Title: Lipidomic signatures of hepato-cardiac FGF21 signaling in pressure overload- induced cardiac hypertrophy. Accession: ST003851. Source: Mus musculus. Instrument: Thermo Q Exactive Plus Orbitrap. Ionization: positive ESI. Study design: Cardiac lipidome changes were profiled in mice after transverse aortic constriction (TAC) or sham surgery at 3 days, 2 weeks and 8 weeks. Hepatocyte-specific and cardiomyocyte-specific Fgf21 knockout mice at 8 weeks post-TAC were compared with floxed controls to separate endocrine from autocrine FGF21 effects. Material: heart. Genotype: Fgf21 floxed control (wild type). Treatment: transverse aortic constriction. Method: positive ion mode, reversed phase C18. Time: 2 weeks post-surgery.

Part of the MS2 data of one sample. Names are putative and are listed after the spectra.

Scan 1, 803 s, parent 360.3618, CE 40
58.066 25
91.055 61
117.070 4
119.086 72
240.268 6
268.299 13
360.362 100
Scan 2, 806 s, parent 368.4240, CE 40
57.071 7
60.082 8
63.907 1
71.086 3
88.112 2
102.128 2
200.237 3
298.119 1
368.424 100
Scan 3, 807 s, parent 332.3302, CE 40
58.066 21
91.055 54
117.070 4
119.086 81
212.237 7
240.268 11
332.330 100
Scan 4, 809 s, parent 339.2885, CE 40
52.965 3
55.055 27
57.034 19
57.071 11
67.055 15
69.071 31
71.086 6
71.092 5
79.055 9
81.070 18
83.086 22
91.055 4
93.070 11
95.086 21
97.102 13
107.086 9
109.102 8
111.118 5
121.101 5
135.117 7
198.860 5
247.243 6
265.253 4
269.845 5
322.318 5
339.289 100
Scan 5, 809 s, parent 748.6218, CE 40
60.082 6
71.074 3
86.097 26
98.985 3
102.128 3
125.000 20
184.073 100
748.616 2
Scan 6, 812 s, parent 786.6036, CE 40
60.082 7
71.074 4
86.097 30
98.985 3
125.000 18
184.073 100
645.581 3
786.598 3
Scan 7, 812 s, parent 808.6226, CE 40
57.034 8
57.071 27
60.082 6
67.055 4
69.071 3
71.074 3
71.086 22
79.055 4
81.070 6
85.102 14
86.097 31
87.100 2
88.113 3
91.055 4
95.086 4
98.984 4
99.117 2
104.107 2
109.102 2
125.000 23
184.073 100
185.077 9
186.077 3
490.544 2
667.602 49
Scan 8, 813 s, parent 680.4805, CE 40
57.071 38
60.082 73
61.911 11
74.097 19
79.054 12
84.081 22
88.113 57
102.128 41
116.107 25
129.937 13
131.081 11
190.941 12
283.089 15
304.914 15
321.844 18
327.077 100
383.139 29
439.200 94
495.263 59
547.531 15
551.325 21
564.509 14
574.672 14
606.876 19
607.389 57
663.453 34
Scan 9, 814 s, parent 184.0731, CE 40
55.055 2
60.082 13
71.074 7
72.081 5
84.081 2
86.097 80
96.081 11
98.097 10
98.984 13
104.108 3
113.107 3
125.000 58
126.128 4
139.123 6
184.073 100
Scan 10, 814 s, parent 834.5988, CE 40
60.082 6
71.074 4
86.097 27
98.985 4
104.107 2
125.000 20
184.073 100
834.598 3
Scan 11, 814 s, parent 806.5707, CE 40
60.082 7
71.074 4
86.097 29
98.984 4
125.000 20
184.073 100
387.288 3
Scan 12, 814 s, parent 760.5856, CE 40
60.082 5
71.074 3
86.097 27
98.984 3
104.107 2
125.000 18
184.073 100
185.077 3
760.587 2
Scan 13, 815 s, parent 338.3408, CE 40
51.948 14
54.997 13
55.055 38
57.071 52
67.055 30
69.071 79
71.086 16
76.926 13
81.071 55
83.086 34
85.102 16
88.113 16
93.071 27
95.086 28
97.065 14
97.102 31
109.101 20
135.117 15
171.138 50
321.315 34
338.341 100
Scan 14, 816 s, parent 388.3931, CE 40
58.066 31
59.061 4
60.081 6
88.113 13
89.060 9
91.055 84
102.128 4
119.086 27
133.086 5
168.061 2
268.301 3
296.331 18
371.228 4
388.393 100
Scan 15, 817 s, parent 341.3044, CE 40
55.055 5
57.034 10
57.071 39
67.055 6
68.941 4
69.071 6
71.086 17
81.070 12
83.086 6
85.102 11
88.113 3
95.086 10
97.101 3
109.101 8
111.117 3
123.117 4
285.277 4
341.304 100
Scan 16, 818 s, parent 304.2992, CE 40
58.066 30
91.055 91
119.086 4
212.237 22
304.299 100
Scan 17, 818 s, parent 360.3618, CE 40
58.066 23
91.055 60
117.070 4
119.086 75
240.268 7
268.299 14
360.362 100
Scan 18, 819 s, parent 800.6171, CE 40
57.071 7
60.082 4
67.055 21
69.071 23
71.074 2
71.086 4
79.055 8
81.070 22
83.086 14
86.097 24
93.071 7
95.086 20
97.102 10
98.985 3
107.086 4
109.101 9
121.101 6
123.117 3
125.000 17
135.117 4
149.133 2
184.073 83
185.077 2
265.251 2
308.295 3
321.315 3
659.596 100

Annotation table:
1 (360.3618): C25H46N+; most likely C25H46N as [M]+. No structure assigned. Class: Benzene and substituted derivatives. (p = 0.97).
Possible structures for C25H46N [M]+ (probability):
49% (4-ethylphenyl)methyl-dimethyl-tetradecylazanium, CCCCCCCCCCCCCC[N+](C)(C)Cc1ccc(CC)cc1
13% Cetalkonium, CCCCCCCCCCCCCCCC[N+](C)(C)Cc1ccccc1
38% something else
Peak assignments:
58.066: C3H8N+
91.055: C7H7+
117.070: C9H9+
119.086: C9H11+
240.268: C16H34N+
268.299: C18H38N+
360.362: precursor
2 (368.4240): The ion is C25H54N+. Class: Organonitrogen compounds. (p = 0.96).
Peak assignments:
57.071: C4H9+
60.082: C3H10N+
71.086: C5H11+
88.112: C5H14N+
102.128: C6H16N+
200.237: C13H30N+
368.424: precursor
3 (332.3302): Tentative composition C23H42N+.
Possible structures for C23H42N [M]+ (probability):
27% dodecyl-[(4-ethylphenyl)methyl]-dimethylazanium, CCCCCCCCCCCC[N+](C)(C)Cc1ccc(CC)cc1
8% Benzyl-dimethyl-tetradecylammonium, CCCCCCCCCCCCCC[N+](C)(C)Cc1ccccc1
6% dodecyl-dimethyl-(1-phenylpropan-2-yl)azanium, CCCCCCCCCCCC[N+](C)(C)C(C)Cc1ccccc1
59% something else
Peak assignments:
58.066: C3H8N+
91.055: C7H7+
117.070: C9H9+
119.086: C9H11+
212.237: C14H30N+
240.268: C16H34N+
332.330: precursor
4 (339.2885): The ion is C21H39O3+. Class: Glycerolipids. Possibly formed in the source.
Peak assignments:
55.055: C4H7+
57.034: C3H5O+
57.071: C4H9+
67.055: C5H7+
69.071: C5H9+
71.086: C5H11+
79.055: C6H7+
81.070: C6H9+
83.086: C6H11+
91.055: C7H7+
93.070: C7H9+
95.086: C7H11+
97.102: C7H13+
107.086: C8H11+
109.102: C8H13+
111.118: C8H15+
121.101: C9H13+
135.117: C10H15+
247.243: C18H31+
265.253: C18H33O+
339.289: precursor
5 (748.6218): Level 3: PC O-34:0 | C42H86NO7P | [M+H]+.
Peak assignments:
60.082: C3H10N+
86.097: C5H12N+
125.000: C2H6O4P+
748.616: precursor
6 (786.6036): phosphatidylcholine; PC 36:2; C44H84NO8P; [M+H]+. Sum composition; the individual chains are not resolved.
Peak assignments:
60.082: C3H10N+
86.097: C5H12N+
125.000: C2H6O4P+
786.598: precursor
7 (808.6226): Precursor ion composition C47H87NO7P+; no structure assigned.
Peak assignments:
57.034: C3H5O+
57.071: C4H9+
60.082: C3H10N+
71.086: C5H11+
81.070: C6H9+
85.102: C6H13+
86.097: C5H12N+
91.055: C7H7+
98.984: H4O4P+
125.000: C2H6O4P+
667.602: C45H79O3+
8 (680.4805): The ion is C42H67NO4P+. This ion alone may not settle the call.
Peak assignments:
57.071: C4H9+
79.054: C6H7+
327.077: C18H16O4P+
607.389: C38H56O4P+
663.453: C42H64O4P+
9 (184.0731): The ion is C5H15NO4P+.
Peak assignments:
60.082: C3H10N+
72.081: C4H10N+
86.097: C5H12N+
98.984: H4O4P+
125.000: C2H6O4P+
10 (834.5988): phosphatidylcholine; PC 40:6; C48H84NO8P; [M+H]+. Sum composition; the individual chains are not resolved.
Peak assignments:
60.082: C3H10N+
86.097: C5H12N+
125.000: C2H6O4P+
834.598: precursor
11 (806.5707): phosphatidylcholine; PC 38:6; C46H80NO8P; [M+H]+. Only the total of carbons and double bonds is known.
Peak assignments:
60.082: C3H10N+
86.097: C5H12N+
125.000: C2H6O4P+
12 (760.5856): Fragments are those of a phosphatidylcholine. Mass fits PC 34:1, C42H82NO8P, as [M+H]+.
Peak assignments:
60.082: C3H10N+
86.097: C5H12N+
125.000: C2H6O4P+
760.587: precursor
13 (338.3408): C22H44NO+; most likely C22H43NO as [M+H]+. No structure assigned. (p = 0.78).
Peak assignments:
55.055: C4H7+
57.071: C4H9+
67.055: C5H7+
69.071: C5H9+
71.086: C5H11+
81.071: C6H9+
83.086: C6H11+
85.102: C6H13+
88.113: C5H14N+
93.071: C7H9+
95.086: C7H11+
97.065: C6H9O+
97.102: C7H13+
109.101: C8H13+
135.117: C10H15+
321.315: C22H41O+
338.341: precursor
14 (388.3931): The ion is C27H50N+. Class: Benzene and substituted derivatives. (p = 1.00).
Peak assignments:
58.066: C3H8N+
60.081: C3H10N+
88.113: C5H14N+
91.055: C7H7+
102.128: C6H16N+
119.086: C9H11+
296.331: C20H42N+
388.393: precursor
15 (341.3044): The ion is C21H41O3+. Class: Glycerolipids. Possibly formed in the source.
Peak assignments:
55.055: C4H7+
57.034: C3H5O+
57.071: C4H9+
67.055: C5H7+
69.071: C5H9+
71.086: C5H11+
81.070: C6H9+
83.086: C6H11+
85.102: C6H13+
95.086: C7H11+
97.101: C7H13+
109.101: C8H13+
111.117: C8H15+
123.117: C9H15+
341.304: precursor
16 (304.2992): Benzododecinium, CCCCCCCCCCCC[N+](C)(C)Cc1ccccc1 or a close isomer (C21H38N, [M]+). Class: Benzene and substituted derivatives.
Possible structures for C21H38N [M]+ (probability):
97% Benzododecinium, CCCCCCCCCCCC[N+](C)(C)Cc1ccccc1
3% something else
Peak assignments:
58.066: C3H8N+
91.055: C7H7+
119.086: C9H11+
212.237: C14H30N+
304.299: precursor
17 (360.3618): The ion is C25H46N+. Class: Benzene and substituted derivatives. (p = 1.00).
Peak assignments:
58.066: C3H8N+
91.055: C7H7+
117.070: C9H9+
119.086: C9H11+
240.268: C16H34N+
268.299: C18H38N+
360.362: precursor
18 (800.6171): The ion is C45H87NO8P+. Class: Glycerophospholipids. (p = 1.00).
Peak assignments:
57.071: C4H9+
67.055: C5H7+
69.071: C5H9+
79.055: C6H7+
81.070: C6H9+
83.086: C6H11+
86.097: C5H12N+
93.071: C7H9+
95.086: C7H11+
97.102: C7H13+
107.086: C8H11+
109.101: C8H13+
121.101: C9H13+
125.000: C2H6O4P+
135.117: C10H15+
659.596: C43H79O4+
